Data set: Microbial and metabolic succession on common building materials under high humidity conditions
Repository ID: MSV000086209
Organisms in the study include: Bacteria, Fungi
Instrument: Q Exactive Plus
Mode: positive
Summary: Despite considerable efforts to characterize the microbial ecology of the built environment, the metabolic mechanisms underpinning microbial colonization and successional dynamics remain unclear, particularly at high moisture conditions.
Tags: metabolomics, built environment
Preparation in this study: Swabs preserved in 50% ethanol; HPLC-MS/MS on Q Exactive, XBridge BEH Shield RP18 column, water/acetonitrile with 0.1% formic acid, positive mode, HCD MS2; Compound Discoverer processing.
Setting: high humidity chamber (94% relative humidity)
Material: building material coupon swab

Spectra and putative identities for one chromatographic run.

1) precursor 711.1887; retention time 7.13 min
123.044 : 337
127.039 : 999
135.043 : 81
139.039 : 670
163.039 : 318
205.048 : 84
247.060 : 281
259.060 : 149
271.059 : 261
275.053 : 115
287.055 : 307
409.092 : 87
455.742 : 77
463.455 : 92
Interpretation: Ion C35H35O16+, likely [M+H]+ of C35H34O16; structure open. Likely class: Flavonoids.
Assigned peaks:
123.044: C7H7O2+
127.039: C6H7O3+
135.043: C8H7O2+
139.039: C7H7O3+
163.039: C9H7O3+
205.048: C11H9O4+
247.060: C13H11O5+
259.060: C14H11O5+
271.059: C15H11O5+
287.055: C15H11O6+
409.092: C22H17O8+
Structure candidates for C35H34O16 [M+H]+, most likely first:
Oc1cc(O)c2c(c1)OC(c1ccc(O)c(O)c1)C(OC1OCC(O)C(O)C1O)C2c1c(O)cc(O)c2c1OC(c1ccc(O)c(O)c1)C(O)C2 (in silico): 0.16
Oc1cc(O)c2c(c1)OC(c1ccc(O)c(O)c1)C(O)C2c1c(OC2OCC(O)C(O)C2O)cc(O)c2c1OC(c1ccc(O)c(O)c1)C(O)C2: 0.06
other: 0.78

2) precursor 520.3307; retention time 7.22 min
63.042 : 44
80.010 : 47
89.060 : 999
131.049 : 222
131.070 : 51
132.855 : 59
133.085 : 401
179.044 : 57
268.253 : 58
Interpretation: undecaethylene glycol, OCCOCCOCCOCCOCCOCCOCCOCCOCCOCCOCCO; C22H46O12, [M+NH4]+. No standard was run. Likely class: Organooxygen compounds.
Assigned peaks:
89.060: C4H9O2+ (*CCOCCO)
131.049: C9H7O+
131.070: C6H11O3+
133.085: C6H13O3+ (*CCOCCOCCO)
Structure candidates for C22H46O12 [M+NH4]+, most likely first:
undecaethylene glycol, OCCOCCOCCOCCOCCOCCOCCOCCOCCOCCOCCO: 0.91
other: 0.09

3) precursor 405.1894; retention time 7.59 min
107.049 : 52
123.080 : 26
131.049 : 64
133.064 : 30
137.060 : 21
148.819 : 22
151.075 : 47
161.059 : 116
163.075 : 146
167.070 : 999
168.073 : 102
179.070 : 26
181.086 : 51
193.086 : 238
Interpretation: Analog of Hexahydrocurcumin (COc1cc(CCC(=O)CC(O)CCc2ccc(O)c(OC)c2)ccc1O); mass difference +30.0106, +CH2O. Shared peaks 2, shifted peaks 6. Likely C22H28O7, observed as [M+H]+. Treat the relationship as a lead only.
Assigned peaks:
131.049: C9H7O+
137.060: C8H9O2+
161.059: C10H9O2+
163.075: C10H11O2+
167.070: C9H11O3+
179.070: C10H11O3+
193.086: C11H13O3+

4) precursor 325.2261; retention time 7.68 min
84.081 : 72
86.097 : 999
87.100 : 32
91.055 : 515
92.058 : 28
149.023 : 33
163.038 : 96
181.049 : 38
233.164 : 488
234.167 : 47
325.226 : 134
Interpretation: Ion formula C21H29N2O+; adduct and structure open. Likely class: Carboxylic acids and derivatives.
Assigned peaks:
84.081: C5H10N+
86.097: C5H12N+
91.055: C7H7+
233.164: C14H21N2O+ loss of C7H8
325.226: C21H29N2O+ (precursor)

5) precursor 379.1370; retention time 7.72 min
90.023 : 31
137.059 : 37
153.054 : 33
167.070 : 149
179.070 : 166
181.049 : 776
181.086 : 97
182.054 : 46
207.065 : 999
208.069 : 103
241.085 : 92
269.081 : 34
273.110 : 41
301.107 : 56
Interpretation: Ion C19H23O8+, likely [M+H]+ of C19H22O8; structure open.
Assigned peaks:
167.070: C9H11O3+
179.070: C10H11O3+
181.049: C9H9O4+ loss of C10H14O4
181.086: C10H13O3+ loss of C9H10O5
207.065: C11H11O4+ loss of C8H12O4
241.085: C15H13O3+ loss of C4H10O5
273.110: C16H17O4+ loss of C3H6O4
301.107: C17H17O5+ loss of C2H6O3
Structure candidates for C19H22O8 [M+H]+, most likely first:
COc1cc(C(=O)C(CO)c2cc(OC)c(O)c(OC)c2)cc(OC)c1O: 0.18
COc1cc(C(=O)C(CO)Oc2c(OC)cccc2OC)cc(OC)c1O: 0.07
other: 0.75

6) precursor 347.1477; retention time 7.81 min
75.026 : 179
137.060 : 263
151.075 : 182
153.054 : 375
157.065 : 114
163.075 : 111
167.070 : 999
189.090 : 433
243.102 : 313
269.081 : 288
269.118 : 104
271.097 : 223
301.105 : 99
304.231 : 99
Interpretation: Ion C19H23O6+, likely [M+H]+ of C19H22O6; structure open.
Assigned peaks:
137.060: C8H9O2+
151.075: C9H11O2+ loss of C10H12O4
153.054: C8H9O3+ loss of C11H14O3
157.065: C11H9O+ loss of C8H14O5
163.075: C10H11O2+ loss of C9H12O4
167.070: C9H11O3+ loss of C10H12O3
189.090: C12H13O2+ loss of C7H10O4
243.102: C15H15O3+ loss of C4H8O3
269.081: C16H13O4+ loss of C3H10O2
269.118: C17H17O3+ loss of C2H6O3
271.097: C16H15O4+ loss of C3H8O2
301.105: C17H17O5+ loss of C2H6O

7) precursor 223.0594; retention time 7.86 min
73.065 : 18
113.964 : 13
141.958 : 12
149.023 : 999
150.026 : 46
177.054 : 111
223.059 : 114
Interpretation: Ion C11H11O5+, likely [M+H]+ of C11H10O5; structure open.
Assigned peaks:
149.023: C8H5O3+ loss of C3H6O2
177.054: C10H9O3+ loss of CH2O2
223.059: C11H11O5+ (precursor)
Structure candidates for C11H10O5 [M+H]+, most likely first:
ethyl 2-(1,3-benzodioxol-5-yl)-2-oxoacetate, CCOC(=O)C(=O)c1ccc2c(c1)OCO2: 0.05
2-(2-oxopropoxycarbonyl)benzoic acid, CC(=O)COC(=O)c1ccccc1C(=O)O: 0.04
2-(oxiran-2-ylmethoxycarbonyl)benzoic acid, O=C(O)c1ccccc1C(=O)OCC1CO1: 0.03
other: 0.88

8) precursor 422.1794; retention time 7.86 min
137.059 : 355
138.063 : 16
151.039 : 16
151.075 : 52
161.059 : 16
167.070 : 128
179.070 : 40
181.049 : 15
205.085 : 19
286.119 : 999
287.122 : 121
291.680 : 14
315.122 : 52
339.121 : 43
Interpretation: Ion C21H28NO8+, likely [M+NH4]+ of C21H24O8; structure open.
Assigned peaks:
137.059: C8H9O2+
151.075: C9H11O2+
167.070: C9H11O3+
286.119: C17H18O4+•
315.122: C18H19O5+ loss of C3H9NO3
339.121: C20H19O5+ loss of CH9NO3

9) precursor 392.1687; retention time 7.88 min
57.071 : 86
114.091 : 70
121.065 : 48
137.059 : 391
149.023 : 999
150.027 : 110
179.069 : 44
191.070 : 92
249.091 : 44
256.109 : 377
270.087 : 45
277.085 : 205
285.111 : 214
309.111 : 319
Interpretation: Ion C20H26NO7+, likely [M+NH4]+ of C20H22O7; structure open.
Assigned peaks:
57.071: C4H9+
121.065: C8H9O+
137.059: C8H9O2+
149.023: C8H5O3+
179.069: C10H11O3+
191.070: C11H11O3+
249.091: C17H13O2+ loss of C3H13NO5
256.109: C16H16O3+•
277.085: C18H13O3+ loss of C2H13NO4
285.111: C17H17O4+ loss of C3H9NO3
309.111: C19H17O4+ loss of CH9NO3

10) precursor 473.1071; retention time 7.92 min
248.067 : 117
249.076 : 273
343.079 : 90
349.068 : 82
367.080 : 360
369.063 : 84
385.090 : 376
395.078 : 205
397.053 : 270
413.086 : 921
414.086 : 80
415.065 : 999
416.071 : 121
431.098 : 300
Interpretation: Ion C23H21O11+, likely [M+H]+ of C23H20O11; structure open.
Assigned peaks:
248.067: C13H12O5+•
249.076: C13H13O5+
343.079: C18H15O7+ loss of C5H6O4
349.068: C20H13O6+ loss of C3H8O5
367.080: C20H15O7+ loss of C3H6O4
385.090: C20H17O8+ loss of C3H4O3
397.053: C20H13O9+ loss of C3H8O2
413.086: C21H17O9+ loss of C2H4O2
415.065: C20H15O10+ loss of C3H6O
431.098: C21H19O10+ loss of C2H2O

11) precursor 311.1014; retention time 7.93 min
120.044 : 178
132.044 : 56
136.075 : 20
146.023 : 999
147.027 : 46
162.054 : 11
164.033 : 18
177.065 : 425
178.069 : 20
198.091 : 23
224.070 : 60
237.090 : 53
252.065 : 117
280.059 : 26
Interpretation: Putatively Cyclopenol (C17H14N2O4, [M+H]+): CN1C(=O)c2ccccc2NC(=O)C12OC2c1cccc(O)c1. Belongs to Benzodiazepines.
Assigned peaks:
120.044: C7H6NO+ loss of C10H9NO3
132.044: C8H6NO+ loss of C9H9NO3
136.075: C8H10NO+ loss of C9H5NO3
162.054: C9H8NO2+ loss of C8H7NO2
177.065: C9H9N2O2+ loss of C8H6O2
198.091: C13H12NO+ loss of C4H3NO3
224.070: C14H10NO2+ loss of C3H5NO2
252.065: C15H10NO3+ loss of C2H5NO
280.059: C16H10NO4+ loss of CH5N

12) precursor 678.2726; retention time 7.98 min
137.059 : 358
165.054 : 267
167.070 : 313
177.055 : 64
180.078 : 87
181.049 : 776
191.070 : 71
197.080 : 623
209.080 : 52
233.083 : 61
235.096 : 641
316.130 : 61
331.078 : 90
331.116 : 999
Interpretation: Ion C33H44NO14+, likely [M+NH4]+ of C33H40O14; structure open. Likely class: Furanoid lignans.
Assigned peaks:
137.059: C8H9O2+
165.054: C9H9O3+
167.070: C9H11O3+
177.055: C10H9O3+
181.049: C9H9O4+
191.070: C11H11O3+
197.080: C10H13O4+
209.080: C11H13O4+
235.096: C13H15O4+
331.116: C18H19O6+

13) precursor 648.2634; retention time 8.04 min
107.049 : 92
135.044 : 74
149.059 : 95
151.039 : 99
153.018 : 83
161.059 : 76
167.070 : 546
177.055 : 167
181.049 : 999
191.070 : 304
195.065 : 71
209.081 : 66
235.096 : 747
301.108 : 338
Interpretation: Ion C32H42NO13+, likely [M+NH4]+ of C32H38O13; structure open. Likely class: Furanoid lignans.
Assigned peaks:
107.049: C7H7O+
135.044: C8H7O2+
149.059: C9H9O2+
151.039: C8H7O3+
153.018: C7H5O4+
161.059: C10H9O2+
167.070: C9H11O3+
177.055: C10H9O3+
181.049: C9H9O4+
191.070: C11H11O3+
195.065: C10H11O4+
209.081: C11H13O4+
235.096: C13H15O4+
301.108: C17H17O5+

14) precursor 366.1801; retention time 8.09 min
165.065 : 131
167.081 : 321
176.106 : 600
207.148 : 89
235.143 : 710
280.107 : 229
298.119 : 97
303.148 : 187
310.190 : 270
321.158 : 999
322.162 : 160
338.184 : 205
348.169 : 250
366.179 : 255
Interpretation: [M+H]+, C21H23N3O3, CC1(C)C2CC34CCCN3C(=O)C2(CC12Nc1ccccc1C2=O)NC4=O, Brevianamide A [level 2]. Belongs to Azaspirodecane derivatives.
Assigned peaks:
165.065: C8H9N2O2+
167.081: C8H11N2O2+ loss of C13H13NO
176.106: C11H14NO+ loss of C10H10N2O2
235.143: C13H19N2O2+ loss of C8H5NO
280.107: C16H14N3O2+ loss of C5H10O
298.119: C16H16N3O3+ loss of C5H8
303.148: C20H19N2O+ loss of CH5NO2
310.190: C19H24N3O+ loss of C2O2
321.158: C20H21N2O2+ loss of CH3NO
338.184: C20H24N3O2+ loss of CO
348.169: C21H22N3O2+ loss of H2O
366.179: C21H24N3O3+ (precursor)

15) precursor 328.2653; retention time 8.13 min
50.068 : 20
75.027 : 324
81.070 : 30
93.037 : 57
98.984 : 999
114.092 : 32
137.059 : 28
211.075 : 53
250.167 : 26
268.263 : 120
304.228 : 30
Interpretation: Unassigned.

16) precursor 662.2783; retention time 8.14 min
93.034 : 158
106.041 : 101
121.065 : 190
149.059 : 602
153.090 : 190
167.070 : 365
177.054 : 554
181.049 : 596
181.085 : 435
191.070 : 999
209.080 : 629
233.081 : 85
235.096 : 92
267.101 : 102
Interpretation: Ion C33H44NO13+, likely [M+NH4]+ of C33H40O13; structure open.
Assigned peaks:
93.034: C6H5O+
106.041: C7H6O+•
121.065: C8H9O+
149.059: C9H9O2+
153.090: C9H13O2+
167.070: C9H11O3+
177.054: C10H9O3+
181.049: C9H9O4+
181.085: C10H13O3+
191.070: C11H11O3+
209.080: C11H13O4+
233.081: C13H13O4+
235.096: C13H15O4+
267.101: C17H15O3+

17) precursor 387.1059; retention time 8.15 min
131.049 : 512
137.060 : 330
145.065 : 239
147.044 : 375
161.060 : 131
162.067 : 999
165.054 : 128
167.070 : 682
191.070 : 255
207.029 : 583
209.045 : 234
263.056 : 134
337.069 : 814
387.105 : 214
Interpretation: Ion formula C20H19O8+; adduct and structure open. Likely class: Coumarinolignans.
Assigned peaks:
131.049: C9H7O+
137.060: C8H9O2+
145.065: C10H9O+
147.044: C9H7O2+
161.060: C10H9O2+
162.067: C10H10O2+•
165.054: C9H9O3+
167.070: C9H11O3+
191.070: C11H11O3+ loss of C9H8O5
207.029: C10H7O5+ loss of C10H12O3
209.045: C10H9O5+ loss of C10H10O3
263.056: C13H11O6+ loss of C7H8O2
337.069: C19H13O6+ loss of CH6O2
387.105: C20H19O8+ (precursor)

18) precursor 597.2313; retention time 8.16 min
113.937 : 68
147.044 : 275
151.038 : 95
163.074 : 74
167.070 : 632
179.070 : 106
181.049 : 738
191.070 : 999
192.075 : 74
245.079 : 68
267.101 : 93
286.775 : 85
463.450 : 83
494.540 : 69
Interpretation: Ion formula C32H37O11+; adduct and structure open.
Assigned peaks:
147.044: C9H7O2+
151.038: C8H7O3+
167.070: C9H11O3+
179.070: C10H11O3+
181.049: C9H9O4+
191.070: C11H11O3+
267.101: C17H15O3+

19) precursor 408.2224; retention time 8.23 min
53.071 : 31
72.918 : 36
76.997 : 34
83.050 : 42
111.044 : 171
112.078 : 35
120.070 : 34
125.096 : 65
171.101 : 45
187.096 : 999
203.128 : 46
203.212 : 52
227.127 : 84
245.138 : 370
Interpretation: Ion C18H34NO9+, likely [M+NH4]+ of C18H30O9; structure open. Likely class: Carboxylic acids and derivatives.
Assigned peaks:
83.050: C5H7O+
111.044: C6H7O2+
125.096: C8H13O+
171.101: C9H15O3+
187.096: C9H15O4+
203.128: C10H19O4+
227.127: C12H19O4+ loss of C6H15NO5
245.138: C12H21O5+ loss of C6H13NO4

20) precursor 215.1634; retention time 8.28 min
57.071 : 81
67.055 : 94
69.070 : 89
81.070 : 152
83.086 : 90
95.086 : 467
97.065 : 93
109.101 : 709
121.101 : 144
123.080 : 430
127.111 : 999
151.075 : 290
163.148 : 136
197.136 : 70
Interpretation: Ion C12H23O3+, likely [M+H]+ of C12H22O3; structure open.
Assigned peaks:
57.071: C4H9+ loss of C8H14O3
67.055: C5H7+ loss of C7H16O3
69.070: C5H9+ loss of C7H14O3
81.070: C6H9+ loss of C6H14O3
83.086: C6H11+ loss of C6H12O3
95.086: C7H11+ loss of C5H12O3
97.065: C6H9O+ loss of C6H14O2
109.101: C8H13+ loss of C4H10O3
121.101: C9H13+ loss of C3H10O3
127.111: C8H15O+ loss of C4H8O2
Structure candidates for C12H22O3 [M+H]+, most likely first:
CCCCCCCC(=O)OCC=CCO (in silico): 0.13
5-oxododecanoic Acid, CCCCCCCC(=O)CCCC(=O)O: 0.07
(2,4,4-trimethyloxolan-2-yl)methyl 2-methylpropanoate, CC(C)C(=O)OCC1(C)CC(C)(C)CO1: 0.03
other: 0.77

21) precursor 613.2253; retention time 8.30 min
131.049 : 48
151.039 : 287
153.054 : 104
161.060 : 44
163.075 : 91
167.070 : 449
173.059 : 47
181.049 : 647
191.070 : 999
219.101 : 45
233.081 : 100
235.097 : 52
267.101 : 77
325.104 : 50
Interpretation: Ion C32H37O12+, likely [M+H]+ of C32H36O12; structure open. Likely class: Furanoid lignans.
Assigned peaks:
131.049: C9H7O+
151.039: C8H7O3+
153.054: C8H9O3+
161.060: C10H9O2+
163.075: C10H11O2+
167.070: C9H11O3+
173.059: C11H9O2+
181.049: C9H9O4+
191.070: C11H11O3+
219.101: C13H15O3+
233.081: C13H13O4+
235.097: C13H15O4+
267.101: C17H15O3+

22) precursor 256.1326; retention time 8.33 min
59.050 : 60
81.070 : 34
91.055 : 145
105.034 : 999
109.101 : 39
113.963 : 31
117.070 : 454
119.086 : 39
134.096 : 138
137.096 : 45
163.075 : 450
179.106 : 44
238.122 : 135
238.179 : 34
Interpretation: Ion C16H18NO2+, likely [M+H]+ of C16H17NO2; structure open. Likely class: Benzene and substituted derivatives.
Assigned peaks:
59.050: C3H7O+ loss of C13H11NO
91.055: C7H7+ loss of C9H11NO2
105.034: C7H5O+ loss of C9H13NO
117.070: C9H9+ loss of C7H9NO2
134.096: C9H12N+ loss of C7H6O2
137.096: C9H13O+ loss of C7H5NO
163.075: C10H11O2+ loss of C6H7N
179.106: C11H15O2+ loss of C5H3N
238.122: C16H16NO+ loss of H2O

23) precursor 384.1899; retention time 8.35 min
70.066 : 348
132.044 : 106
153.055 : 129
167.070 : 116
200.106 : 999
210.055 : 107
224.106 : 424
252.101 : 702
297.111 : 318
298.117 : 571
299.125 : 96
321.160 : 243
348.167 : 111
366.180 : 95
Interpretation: Ion C21H26N3O4+, likely [M+H]+ of C21H25N3O4; structure open.
Assigned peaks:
70.066: C4H8N+
132.044: C8H6NO+
153.055: C8H9O3+
167.070: C9H11O3+
200.106: C13H14NO+ loss of C8H12N2O3
210.055: C13H8NO2+ loss of C8H18N2O2
224.106: C15H14NO+ loss of C6H12N2O3
252.101: C16H14NO2+ loss of C5H12N2O2
297.111: C18H17O4+ loss of C3H9N3
298.117: C16H16N3O3+ loss of C5H10O
321.160: C20H21N2O2+ loss of CH5NO2
366.180: C21H24N3O3+ loss of H2O

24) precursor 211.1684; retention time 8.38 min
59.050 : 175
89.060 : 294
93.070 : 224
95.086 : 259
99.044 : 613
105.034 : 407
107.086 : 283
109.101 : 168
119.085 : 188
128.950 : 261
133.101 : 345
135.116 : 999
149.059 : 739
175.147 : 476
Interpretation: Ion C13H23O2+, likely [M+H]+ of C13H22O2; structure open.
Assigned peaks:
59.050: C3H7O+ loss of C10H16O
93.070: C7H9+ loss of C6H14O2
95.086: C7H11+ loss of C6H12O2
99.044: C5H7O2+ loss of C8H16
107.086: C8H11+ loss of C5H12O2
109.101: C8H13+ loss of C5H10O2
133.101: C10H13+ loss of C3H10O2
135.116: C10H15+ loss of C3H8O2
175.147: C13H19+ loss of 2 H2O

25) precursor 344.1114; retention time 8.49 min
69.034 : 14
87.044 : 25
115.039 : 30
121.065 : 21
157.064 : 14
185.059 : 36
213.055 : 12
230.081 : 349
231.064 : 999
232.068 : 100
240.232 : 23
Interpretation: Ion C18H18NO6+, likely [M+H]+ of C18H17NO6; structure open. Likely class: Pyrans.
Assigned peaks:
230.081: C13H12NO3+ loss of C5H6O3
231.064: C13H11O4+ loss of C5H7NO2
Structure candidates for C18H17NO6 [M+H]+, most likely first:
Pestalamide A, CC(CC(=O)NC(=O)c1coc(Cc2ccccc2)cc1=O)C(=O)O: 0.52
CC(CC(=O)O)C(=O)NC(=O)c1coc(Cc2ccccc2)cc1=O (in silico): 0.03
other: 0.45

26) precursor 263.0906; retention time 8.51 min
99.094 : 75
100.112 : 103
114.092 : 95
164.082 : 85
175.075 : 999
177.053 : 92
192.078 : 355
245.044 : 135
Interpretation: Ion C14H15O5+, likely [M+H]+ of C14H14O5; structure open.
Assigned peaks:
175.075: C11H11O2+ loss of C3H4O3
177.053: C10H9O3+ loss of C4H6O2
192.078: C11H12O3+•
Structure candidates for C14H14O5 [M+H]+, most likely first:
6,8-dimethoxy-3-(2-oxopropyl)isochromen-1-one, COc1cc(OC)c2c(=O)oc(CC(C)=O)cc2c1: 0.36
1-acetyl-1-hydroxy-6,8-dimethoxynaphthalen-2-one, COc1cc2c(c(OC)c1)C(O)(C(C)=O)C(=O)C=C2: 0.06
other: 0.58

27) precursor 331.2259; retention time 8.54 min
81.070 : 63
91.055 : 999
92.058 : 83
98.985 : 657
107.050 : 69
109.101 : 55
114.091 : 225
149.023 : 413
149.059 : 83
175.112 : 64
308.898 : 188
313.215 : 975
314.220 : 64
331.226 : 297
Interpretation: Ion formula C21H31O3+; adduct and structure open.
Assigned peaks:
81.070: C6H9+
91.055: C7H7+
107.050: C7H7O+
109.101: C8H13+
149.023: C8H5O3+ loss of C13H26
149.059: C9H9O2+ loss of C12H22O
175.112: C12H15O+ loss of C9H16O2
313.215: C21H29O2+ loss of H2O
331.226: C21H31O3+ (precursor)

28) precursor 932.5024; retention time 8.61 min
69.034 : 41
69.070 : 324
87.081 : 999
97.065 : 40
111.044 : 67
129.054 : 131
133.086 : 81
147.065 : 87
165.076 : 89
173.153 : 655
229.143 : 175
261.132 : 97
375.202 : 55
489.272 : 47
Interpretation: Ion C42H78NO21+, likely [M+NH4]+ of C42H74O21; structure open.
Assigned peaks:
69.034: C4H5O+
69.070: C5H9+
87.081: C5H11O+
111.044: C6H7O2+
129.054: C6H9O3+
133.086: C6H13O3+
147.065: C6H11O4+
165.076: C6H13O5+
173.153: C10H21O2+
229.143: C12H21O4+
261.132: C12H21O6+
375.202: C18H31O8+

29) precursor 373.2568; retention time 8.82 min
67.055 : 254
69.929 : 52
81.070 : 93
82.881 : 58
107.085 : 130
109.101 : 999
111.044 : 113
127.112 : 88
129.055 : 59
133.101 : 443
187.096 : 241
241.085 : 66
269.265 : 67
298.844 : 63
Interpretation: Ion formula C20H37O6+; adduct and structure open.
Assigned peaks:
67.055: C5H7+
81.070: C6H9+
107.085: C8H11+
109.101: C8H13+
111.044: C6H7O2+
127.112: C8H15O+
129.055: C6H9O3+
133.101: C10H13+
187.096: C9H15O4+ loss of C11H22O2
Structure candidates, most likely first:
verbalactone, CCCCCC1CC(O)CC(=O)OC(CCCCC)CC(O)CC(=O)O1 as [M+H]+: 0.09
4-Hydroxy-10-methyl-2-oxecanone, CC1CCCCCC(O)CC(=O)O1 as [2M+H]+: 0.04
4-hydroxy-6-(3-methylbutyl)oxan-2-one, CC(C)CCC1CC(O)CC(=O)O1 as [2M+H]+: 0.04
4-hydroxy-6-pentyloxan-2-one, CCCCCC1CC(O)CC(=O)O1 as [2M+H]+: 0.03
other: 0.80

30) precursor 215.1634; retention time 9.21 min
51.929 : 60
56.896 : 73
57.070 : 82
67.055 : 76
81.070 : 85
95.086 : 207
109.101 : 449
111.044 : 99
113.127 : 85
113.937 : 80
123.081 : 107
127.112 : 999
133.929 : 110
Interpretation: Ion C12H23O3+, likely [M+H]+ of C12H22O3; structure open.
Assigned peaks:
57.070: C4H9+ loss of C8H14O3
67.055: C5H7+ loss of C7H16O3
81.070: C6H9+ loss of C6H14O3
95.086: C7H11+ loss of C5H12O3
109.101: C8H13+ loss of C4H10O3
111.044: C6H7O2+ loss of C6H16O
127.112: C8H15O+ loss of C4H8O2
Structure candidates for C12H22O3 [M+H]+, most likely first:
CCCCCCCC(=O)OCC=CCO (in silico): 0.13
5-oxododecanoic Acid, CCCCCCCC(=O)CCCC(=O)O: 0.07
(2,4,4-trimethyloxolan-2-yl)methyl 2-methylpropanoate, CC(C)C(=O)OCC1(C)CC(C)(C)CO1: 0.03
other: 0.77

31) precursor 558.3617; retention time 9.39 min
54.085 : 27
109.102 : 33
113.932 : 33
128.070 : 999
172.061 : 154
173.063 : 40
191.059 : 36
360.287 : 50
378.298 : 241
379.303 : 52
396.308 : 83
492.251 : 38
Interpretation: Ion C29H52NO9+, likely [M+H]+ of C29H51NO9; structure open. Likely class: Fatty Acyls.
Assigned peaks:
128.070: C6H10NO2+
172.061: C7H10NO4+
360.287: C23H38NO2+ loss of C6H14O7
378.298: C23H40NO3+ loss of C6H12O6
Structure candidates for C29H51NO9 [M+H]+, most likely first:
Epicoccamide, CC(CCCCCCCCCCCCCCOC1OC(CO)C(O)C(O)C1O)C(O)=C1C(=O)C(C)N(C)C1=O: 0.30
other: 0.70

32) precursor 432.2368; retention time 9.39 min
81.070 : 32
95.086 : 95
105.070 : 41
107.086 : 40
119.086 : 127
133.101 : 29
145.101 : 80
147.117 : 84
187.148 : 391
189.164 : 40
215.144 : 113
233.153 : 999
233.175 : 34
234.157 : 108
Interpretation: Ion C24H34NO6+, likely [M+NH4]+ of C24H30O6; structure open.
Assigned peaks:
95.086: C7H11+
105.070: C8H9+
107.086: C8H11+
119.086: C9H11+
145.101: C11H13+
147.117: C11H15+
187.148: C14H19+
189.164: C14H21+
215.144: C15H19O+
233.153: C15H21O2+ loss of C9H13NO4

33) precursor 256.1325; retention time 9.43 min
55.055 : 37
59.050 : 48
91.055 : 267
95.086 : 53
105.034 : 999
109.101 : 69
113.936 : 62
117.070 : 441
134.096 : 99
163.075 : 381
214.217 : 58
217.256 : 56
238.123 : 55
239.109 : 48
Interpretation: Ion formula C16H18NO2+; adduct and structure open. Likely class: Benzene and substituted derivatives.
Assigned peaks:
59.050: C3H7O+ loss of C13H11NO
91.055: C7H7+ loss of C9H11NO2
95.086: C7H11+ loss of C9H7NO2
105.034: C7H5O+ loss of C9H13NO
109.101: C8H13+ loss of C8H5NO2
117.070: C9H9+ loss of C7H9NO2
134.096: C9H12N+ loss of C7H6O2
163.075: C10H11O2+ loss of C6H7N
238.123: C16H16NO+ loss of H2O
